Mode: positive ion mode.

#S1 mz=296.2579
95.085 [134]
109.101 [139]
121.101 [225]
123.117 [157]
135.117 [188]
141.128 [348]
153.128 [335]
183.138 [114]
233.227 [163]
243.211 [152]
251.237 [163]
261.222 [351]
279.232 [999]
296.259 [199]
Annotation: Composition C18H34NO2+; not identified further. Estimated probability 0.99. Retention 5.9 min.
Peaks: 296.259 = C18H34NO2+ (precursor); 279.232 = C18H31O2+ loss of NH3; 261.222 = C18H29O+ loss of H2O + NH3; 251.237 = C17H31O+ loss of CH3NO; 243.211 = C18H27+ loss of 2 H2O + NH3; 233.227 = C17H29+ loss of CH5NO2; 183.138 = C11H19O2+; 153.128 = C10H17O+; 141.128 = C9H17O+; 135.117 = C10H15+; 123.117 = C9H15+; 121.101 = C9H13+; 109.101 = C8H13+; 95.085 = C7H11+

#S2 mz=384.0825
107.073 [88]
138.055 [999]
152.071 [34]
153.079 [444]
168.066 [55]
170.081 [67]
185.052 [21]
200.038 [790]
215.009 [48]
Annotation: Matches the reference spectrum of Pantoprazole. Formula C16H15F2N3O4S, ion [M+H]+, structure COc1ccnc(CS(=O)c2nc3ccc(OC(F)F)cc3[nH]2)c1OC. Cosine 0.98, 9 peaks. Retention 2.9 min.
Peaks: 185.052 = C8H7F2N2O+ (piece *c1nc2ccc(OC(F)F)cc2[nH]1); 153.079 = C8H11NO2+•

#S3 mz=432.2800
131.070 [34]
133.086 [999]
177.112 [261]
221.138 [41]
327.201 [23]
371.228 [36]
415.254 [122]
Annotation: [M+NH4]+ of C18H38O10: Nonaethylene glycol, OCCOCCOCCOCCOCCOCCOCCOCCOCCO. Estimated probability 0.92. Retention 2.4 min.
Candidates for C18H38O10 [M+NH4]+, with the chance of each: Nonaethylene glycol, OCCOCCOCCOCCOCCOCCOCCOCCOCCO: 0.92; something else: 0.08
Peaks: 415.254 = C18H39O10+ loss of NH3; 221.138 = C10H21O5+ (piece *CCOCCOCCOCCOCCO); 177.112 = C8H17O4+ (piece *CCOCCOCCOCCO); 133.086 = C6H13O3+ (piece *CCOCCOCCO)

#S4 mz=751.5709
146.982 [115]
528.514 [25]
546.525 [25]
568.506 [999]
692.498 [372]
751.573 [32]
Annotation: [M+Na]+ of SM 36:2;O2, C41H81N2O6P. Estimated probability 1.00. Retention 18.4 min.
Peaks: 751.573 = C41H81N2NaO6P+ (precursor); 692.498 = C38H72NNaO6P+ loss of C3H9N; 146.982 = C2H5NaO4P+

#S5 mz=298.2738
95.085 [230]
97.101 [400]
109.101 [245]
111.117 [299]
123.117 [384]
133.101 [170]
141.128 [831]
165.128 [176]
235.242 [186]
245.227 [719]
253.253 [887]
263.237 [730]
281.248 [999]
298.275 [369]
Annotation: Composition C18H36NO2+; not identified further. Estimated probability 0.98. Retention 6.3 min.
Peaks: 298.275 = C18H36NO2+ (precursor); 281.248 = C18H33O2+ loss of NH3; 263.237 = C18H31O+ loss of H2O + NH3; 253.253 = C17H33O+ loss of CH3NO; 245.227 = C18H29+ loss of 2 H2O + NH3; 235.242 = C17H31+ loss of CH5NO2; 141.128 = C9H17O+; 133.101 = C10H13+; 123.117 = C9H15+; 111.117 = C8H15+; 109.101 = C8H13+; 97.101 = C7H13+; 95.085 = C7H11+

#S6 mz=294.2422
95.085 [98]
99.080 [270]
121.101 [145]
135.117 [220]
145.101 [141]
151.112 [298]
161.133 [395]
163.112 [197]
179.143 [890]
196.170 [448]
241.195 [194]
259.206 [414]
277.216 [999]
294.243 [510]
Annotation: Composition C18H32NO2+; not identified further. Estimated probability 0.99. Retention 5.0 min.
Peaks: 294.243 = C18H32NO2+ (precursor); 277.216 = C18H29O2+ loss of NH3; 259.206 = C18H27O+ loss of H2O + NH3; 241.195 = C18H25+ loss of 2 H2O + NH3; 196.170 = C12H22NO+ loss of C6H10O; 179.143 = C12H19O+; 163.112 = C11H15O+; 161.133 = C12H17+; 151.112 = C10H15O+; 145.101 = C11H13+; 135.117 = C10H15+; 121.101 = C9H13+; 99.080 = C6H11O+; 95.085 = C7H11+

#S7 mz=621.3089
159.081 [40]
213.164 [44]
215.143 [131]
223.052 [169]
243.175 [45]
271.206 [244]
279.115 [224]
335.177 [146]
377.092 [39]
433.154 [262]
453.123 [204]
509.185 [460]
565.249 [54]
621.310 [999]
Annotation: C33H51O7P2+; most likely C33H50O7P2 as [M+H]+. No structure assigned. Class: Benzene and substituted derivatives. Estimated probability 0.96. Retention 12.1 min.
Candidates for C33H50O7P2 [M+H]+, with the chance of each: CC(C)(C)c1ccc(OP2OCC3(CO2)COP(=O)(Oc2ccc(C(C)(C)C)cc2C(C)(C)C)OC3)c(C(C)(C)C)c1: 0.30; CC(C)(C)c1ccc(OP2(=O)OCC3(CO2)COP(=O)(c2ccc(C(C)(C)C)cc2C(C)(C)C)OC3)c(C(C)(C)C)c1 (in silico): 0.04; something else: 0.66
Peaks: 621.310 = C33H51O7P2+ (precursor); 565.249 = C29H43O7P2+ loss of C4H8; 509.185 = C25H35O7P2+; 453.123 = C21H27O7P2+; 433.154 = C19H31O7P2+; 377.092 = C15H23O7P2+; 335.177 = C19H28O3P+; 279.115 = C15H20O3P+; 271.206 = C19H27O+; 243.175 = C17H23O+; 223.052 = C11H12O3P+; 215.143 = C15H19O+; 213.164 = C16H21+; 159.081 = C11H11O+

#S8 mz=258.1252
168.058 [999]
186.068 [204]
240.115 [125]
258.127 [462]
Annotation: C13H21ClNO2+; most likely C13H20ClNO2 as [M+H]+. No structure assigned. Estimated probability 0.97. Retention 3.2 min.
Candidates for C13H20ClNO2 [M+H]+, with the chance of each: CC(NC(C)(C)CO)C(O)c1ccc(Cl)cc1: 0.15; CC(NC(C)(C)CO)C(O)c1cccc(Cl)c1: 0.13; something else: 0.72
Peaks: 258.127 = C13H21ClNO2+ (precursor); 240.115 = C13H19ClNO+ loss of H2O; 186.068 = C9H13ClNO+ loss of C4H8O; 168.058 = C9H11ClN+ loss of C4H10O2

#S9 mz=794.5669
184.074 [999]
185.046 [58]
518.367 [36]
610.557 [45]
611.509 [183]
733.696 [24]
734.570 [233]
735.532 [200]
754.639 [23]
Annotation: Composition C45H81NO8P+; not identified further. Class: Glycerophospholipids. Estimated probability 1.00. Retention 18.4 min.
Peaks: 735.532 = C43H76O7P+ loss of C2H5NO; 610.557 = C41H72NO2+; 184.074 = C5H15NO4P+

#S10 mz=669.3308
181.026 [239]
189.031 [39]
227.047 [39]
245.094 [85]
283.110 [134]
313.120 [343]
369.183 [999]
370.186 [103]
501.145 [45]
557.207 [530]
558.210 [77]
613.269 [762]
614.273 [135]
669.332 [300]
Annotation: Formula only (level 4): ion C36H42FN8O4+; adduct uncertain. Retention 8.1 min.
Peaks: 669.332 = C36H42FN8O4+ (precursor); 613.269 = C32H34FN8O4+ loss of C4H8; 557.207 = C28H26FN8O4+; 501.145 = C24H18FN8O4+

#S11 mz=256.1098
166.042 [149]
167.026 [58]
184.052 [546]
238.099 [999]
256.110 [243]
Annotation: Radafaxine, C13H18ClNO2, [M+H]+, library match (level 2). SMILES CC1NC(C)(C)COC1(O)c1cccc(Cl)c1 Ambiguous: hydroxybupropion (CC(NC(C)(C)CO)C(=O)c1cccc(Cl)c1) fits too. Retention 3.4 min.
Peaks: 256.110 = C13H19ClNO2+ (precursor); 238.099 = C13H17ClNO+ loss of H2O; 184.052 = C9H11ClNO+ loss of C4H8O; 167.026 = C9H8ClO+ loss of C4H11NO; 166.042 = C9H9ClN+ loss of C4H10O2

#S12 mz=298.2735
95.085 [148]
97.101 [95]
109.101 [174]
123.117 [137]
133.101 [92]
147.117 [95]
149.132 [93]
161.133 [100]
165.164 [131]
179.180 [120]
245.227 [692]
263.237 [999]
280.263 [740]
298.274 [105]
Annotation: Level 3: related to FA 18:2, with +H3N (+17.0265 Da). That gives C18H36NO2+. Treat the relationship as a lead only. Retention 6.9 min.
Peaks: 298.274 = C18H36NO2+ (precursor); 280.263 = C18H34NO+ loss of H2O; 263.237 = C18H31O+ loss of H2O + NH3; 245.227 = C18H29+ loss of 2 H2O + NH3; 179.180 = C13H23+; 165.164 = C12H21+; 161.133 = C12H17+; 149.132 = C11H17+; 147.117 = C11H15+; 133.101 = C10H13+; 123.117 = C9H15+; 109.101 = C8H13+; 97.101 = C7H13+; 95.085 = C7H11+

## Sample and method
Species: Homo sapiens
Method: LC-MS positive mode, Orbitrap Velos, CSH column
Extract: modified Folch chloroform/methanol
Material: plasma
Project: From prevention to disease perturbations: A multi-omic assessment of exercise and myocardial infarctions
